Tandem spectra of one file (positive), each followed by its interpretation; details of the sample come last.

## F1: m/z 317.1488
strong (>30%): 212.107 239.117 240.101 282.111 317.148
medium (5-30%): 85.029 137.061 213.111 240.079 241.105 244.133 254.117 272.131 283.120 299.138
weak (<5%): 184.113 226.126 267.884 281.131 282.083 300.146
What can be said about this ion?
Ion formula probably C17H21N2O4+. RT = 1.4 min.
Annotated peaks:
- 85.029: C4H5O2+
- 184.113: C13H14N+
- 212.107: C14H14NO+
- 239.117: C15H15N2O+ (C2H6O3 lost)
- 240.101: C15H14NO2+ (C2H7NO2 lost)
- 244.133: C15H18NO2+ (C2H3NO2 lost)
- 254.117: C16H16NO2+ (CH5NO2 lost)
- 282.111: C17H16NO3+ (H2O + NH3 lost)
- 283.120: C17H17NO3+•
- 299.138: C17H19N2O3+ (H2O lost)
- 317.148: precursor

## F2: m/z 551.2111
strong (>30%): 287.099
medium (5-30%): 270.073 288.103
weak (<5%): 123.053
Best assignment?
The ion is C26H32N4NaO8+. Likely class: Carboxylic acids and derivatives. RT = 1.5 min.
Annotated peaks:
- 123.053: C4H8N2NaO+

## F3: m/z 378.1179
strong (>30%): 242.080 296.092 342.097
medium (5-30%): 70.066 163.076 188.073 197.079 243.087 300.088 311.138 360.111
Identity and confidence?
Ion C18H20NO8+, likely [M+H]+ of C18H19NO8; structure open. RT = 1.6 min.
Annotated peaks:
- 70.066: C4H8N+
- 163.076: C10H11O2+
- 242.080: C14H12NO3+
- 296.092: C17H14NO4+ (CH6O4 lost)
- 300.088: C16H14NO5+ (C2H6O3 lost)
- 342.097: C18H16NO6+ (2 H2O lost)

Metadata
Sample origin: Homo sapiens
Mass spectrometer: Q Exactive
Preparation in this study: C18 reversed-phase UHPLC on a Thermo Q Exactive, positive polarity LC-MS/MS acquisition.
Material: blood plasma
Method: C18 RP-UHPLC, positive mode, Q Exactive
Project: ONR HumanStudy
Keywords: Sleep
